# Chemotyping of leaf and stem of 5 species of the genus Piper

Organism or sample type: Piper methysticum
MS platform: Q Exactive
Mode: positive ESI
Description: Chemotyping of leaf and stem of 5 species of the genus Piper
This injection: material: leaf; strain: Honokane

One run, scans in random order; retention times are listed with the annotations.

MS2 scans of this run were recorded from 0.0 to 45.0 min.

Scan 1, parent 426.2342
strong (>30%): 143.1433 [C9H19O+] 127.0394 [C6H7O3+] 105.0188 [C3H5O4+] 231.0501 [C9H11O7+] 85.0291 [C4H5O2+] 69.0706 [C5H9+]
medium (5-30%): 109.0291 [C6H5O2+] 145.0499 [C6H9O4+] 373.1859 [C18H29O8+] 83.0862 [C6H11+]
Result: Ion C18H36NO10+, likely [M+NH4]+ of C18H32O10; structure open. Class: Fatty Acyls. tR 11.7 min.

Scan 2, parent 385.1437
strong (>30%): 368.1167 [C17H22NO6S+] 114.0554 [C5H8NO2+]
medium (5-30%): 218.0485 [C8H12NO4S+] 105.0704 [C8H9+] 236.0589 [C8H14NO5S+] 96.0450 [C5H6NO+]
weak (<5%): 246.1130 [C14H16NO3+] 133.0649 150.0918 201.0231
Result: Composition C17H25N2O6S+; not identified further. tR 11.9 min.

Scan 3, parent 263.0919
strong (>30%): 131.0494 [C9H7O+]
medium (5-30%): 121.0651 [C8H9O+] 147.0805 [C10H11O+]
weak (<5%): 103.0546 217.1230
Result: Composition C14H15O5+; not identified further. tR 11.7 min.

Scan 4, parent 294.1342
strong (>30%): 105.0704 [C8H9+] 276.1232 [C15H18NO4+] 262.1075 [C14H16NO4+] 294.1340 [precursor] 161.0599 [C10H9O2+] 253.0836
medium (5-30%): 144.0659 [C6H10NO3+] 130.0502 [C5H8NO3+] 133.0650 [C9H9O+] 126.0554 [C6H8NO2+]
Result: Composition C15H20NO5+; not identified further. tR 11.9 min.

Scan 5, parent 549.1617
strong (>30%): 549.1613 [precursor] 513.1395 [C26H25O11+] 495.1292 [C26H23O10+] 531.1498 [C26H27O12+] 379.0816 469.1122 405.0967 [C23H17O7+] 433.0907
medium (5-30%): 409.0926 451.1027 [C24H19O9+]
Result: Ion C26H29O13+, likely [M+H]+ of C26H28O13; structure open. Class: Flavonoids. tR 11.6 min.
Chance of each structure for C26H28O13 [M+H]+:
- CC1OC(c2c(O)c(C3OCC(O)C(O)C3O)c3oc(-c4ccc(O)cc4)cc(=O)c3c2O)C(O)C(O)C1O (in silico) (8%)
- CC1OC(c2c(O)c(C3OCC(O)C(O)C3O)c(O)c3c(=O)cc(-c4ccc(O)cc4)oc23)C(O)C(O)C1O (in silico) (4%)
- something else (88%)

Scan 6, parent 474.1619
strong (>30%): 127.0394 [C6H7O3+]
medium (5-30%): 109.0289 [C6H5O2+] 231.0503 [C9H11O7+] 97.0290 [C5H5O2+] 213.0397 [C9H9O6+] 335.0612 [C12H15O11+] 81.0342 [C5H5O+] 317.0507 [C12H13O10+] 105.0188 [C3H5O4+]
weak (<5%): 69.0343 [C4H5O+]
Result: Composition C20H28NO12+; not identified further. tR 12.5 min.

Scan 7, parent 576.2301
strong (>30%): 127.0393 [C6H7O3+] 145.0498 [C6H9O4+] 271.0816 [C12H15O7+] 103.0395 [C4H7O3+] 91.0549 [C7H7+]
medium (5-30%): 85.0291 [C4H5O2+] 289.0922 [C12H17O8+] 109.0289 [C6H5O2+] 97.0290 [C5H5O2+] 451.1455 [C18H27O13+]
Result: Ion C25H38NO14+, likely [M+NH4]+ of C25H34O14; structure open. Class: Saccharolipids. tR 12.2 min.

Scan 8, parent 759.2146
strong (>30%): 177.0548 [C10H9O3+]
medium (5-30%): 219.0654 [C12H11O4+] 339.1085 [C16H19O8+] 121.0287 [C7H5O2+] 145.0287 [C9H5O2+] 163.0390 [C9H7O3+] 403.1034 [C20H19O9+]
weak (<5%): 385.0925 [C20H17O8+] 337.0716 [C19H13O6+] 603.1492
Result: Ion C36H39O18+, likely [M+H]+ of C36H38O18; structure open. tR 11.7 min.

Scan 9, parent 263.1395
strong (>30%): 150.0915 [C9H12NO+] 246.1126 [C14H16NO3+] 105.0703 [C8H9+]
medium (5-30%): 97.0290 [C5H5O2+] 133.0650 [C9H9O+] 121.0651 [C8H9O+] 147.0806 [C10H11O+] 114.0554 [C5H8NO2+]
weak (<5%): 96.0450 91.0544
Result: Composition C14H19N2O3+; not identified further. tR 11.5 min.

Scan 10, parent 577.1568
strong (>30%): 559.1456 [C27H27O13+] 409.0922 [C22H17O8+] 457.1141 [C23H21O10+] 481.1136 [C25H21O10+] 541.1364 [C27H25O12+] 307.0601 [C18H11O5+] 391.0811 511.1240 [C26H23O11+] 295.0609 [C17H11O5+] 577.1564 [precursor]
Result: Composition C27H29O14+; not identified further. tR 12.2 min.
Chance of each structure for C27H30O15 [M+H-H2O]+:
- Vicenin 2, O=c1cc(-c2ccc(O)cc2)oc2c(C3OC(CO)C(O)C(O)C3O)c(O)c(C3OC(CO)C(O)C(O)C3O)c(O)c12 (20%)
- O=c1c(-c2ccc(O)cc2)coc2c(C3OC(CO)C(O)C(O)C3O)c(O)c(C3OC(CO)C(O)C(O)C3O)c(O)c12 (6%)
- something else (74%)

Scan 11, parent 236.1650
strong (>30%): 104.1075 [C5H14NO+] 236.1647 [precursor]
medium (5-30%): 86.0971 [C5H12N+] 105.0704 [C8H9+] 218.1542 [C14H20NO+] 133.0651 [C9H9O+] 87.0812 [C5H11O+] 69.0707 [C5H9+]
weak (<5%): 101.0601 87.0447
Result: Ion C14H22NO2+, likely [M+H]+ of C14H21NO2; structure open. tR 12.1 min.
Chance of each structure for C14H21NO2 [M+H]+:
- N-(5-hydroxypentyl)-3-phenylpropanamide, O=C(CCc1ccccc1)NCCCCCO (46%)
- something else (54%)

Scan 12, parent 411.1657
strong (>30%): 187.1120 [C13H15O+]
medium (5-30%): 231.1019 [C14H15O3+] 127.0393 [C6H7O3+] 155.0857 [C12H11+] 249.1123 [C14H17O4+]
weak (<5%): 91.0548 131.0495 109.0651
Result: Composition C20H27O9+; not identified further. tR 11.5 min.

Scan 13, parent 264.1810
strong (>30%): 113.0601 [C6H9O2+] 131.0705 [C6H11O3+] 247.1542 [C12H23O5+] 73.0291 [C3H5O2+] 131.0495 [C9H7O+] 189.1124 [C9H17O4+]
medium (5-30%): 132.0526 59.0500 [C3H7O+] 101.0603 [C5H9O2+] 150.0917 [C9H12NO+]
Result: Ion C12H26NO5+, likely [M+NH4]+ of C12H22O5; structure open. tR 11.6 min.
Chance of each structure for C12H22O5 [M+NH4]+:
- O=C1CCOCCCOCCCOCCCO1 (in silico) (15%)
- something else (85%)

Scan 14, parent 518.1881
strong (>30%): 127.0393 [C6H7O3+] 91.0549 [C7H7+] 109.0289 [C6H5O2+] 145.0497 [C6H9O4+] 231.0504 [C9H11O7+]
medium (5-30%): 85.0291 [C4H5O2+] 393.1031 [C15H21O12+] 213.0390 [C9H9O6+] 97.0291 [C5H5O2+] 103.0395 [C4H7O3+]
Result: Ion C22H32NO13+, likely [M+NH4]+ of C22H28O13; structure open. tR 11.6 min.

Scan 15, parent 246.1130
strong (>30%): 105.0704 [C8H9+] 150.0915 [C9H12NO+] 97.0290 [C5H5O2+] 133.0650 [C9H9O+]
medium (5-30%): 114.0553 [C5H8NO2+] 246.1125 [precursor]
weak (<5%): 96.0450 91.0550
Result: Composition C14H16NO3+; not identified further. tR 11.5 min.

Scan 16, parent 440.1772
strong (>30%): 127.0393 [C6H7O3+]
medium (5-30%): 109.0288 [C6H5O2+] 97.0290 [C5H5O2+] 231.0500 [C9H11O7+] 213.0395 [C9H9O6+] 335.0609 317.0506 81.0341 [C5H5O+] 105.0187 [C3H5O4+]
weak (<5%): 69.0342
Result: Ion C17H30NO12+, likely [M+NH4]+ of C17H26O12; structure open. tR 11.6 min.

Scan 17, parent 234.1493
strong (>30%): 133.0651 [C9H9O+] 188.1153 217.1072 216.1383 [C14H18NO+] 118.0736
medium (5-30%): 84.0814 [C5H10N+] 117.0702 [C9H9+] 105.0704 [C8H9+] 173.0811 156.0890
Result: Composition C14H20NO2+; not identified further. tR 11.7 min.

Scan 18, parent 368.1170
strong (>30%): 114.0554 [C5H8NO2+] 368.1167 [precursor] 105.0704 [C8H9+]
medium (5-30%): 218.0484 [C8H12NO4S+] 236.0589 [C8H14NO5S+] 96.0450 [C5H6NO+] 246.1132 [C14H16NO3+] 133.0650 [C9H9O+]
weak (<5%): 150.0919 [C9H12NO+] 97.0289
Result: Composition C17H22NO6S+; not identified further. Another ion of the same compound would help confirm this. tR 11.9 min.

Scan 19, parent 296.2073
strong (>30%): 59.0500 [C3H7O+] 87.0447 [C4H7O2+] 117.0914 [C6H13O2+]
medium (5-30%): 279.1807 [C13H27O6+] 251.1855 [C12H27O5+] 175.1329 [C9H19O3+] 101.0602 [C5H9O2+] 57.0342 [C3H5O+]
weak (<5%): 163.0964 [C7H15O4+] 203.1280 [C10H19O4+]
Result: Ion C13H30NO6+, likely [M+NH4]+ of C13H26O6; structure open. tR 12.5 min.
Chance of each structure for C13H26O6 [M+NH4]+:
- CC(O)COC(C)COC(C)COC(C)COC=O (in silico) (9%)
- O=COCCCOCCCOCCCOCCCO (in silico) (3%)
- CC(COC(C)COC(C)COC(C)CO)OC=O (in silico) (3%)
- something else (85%)
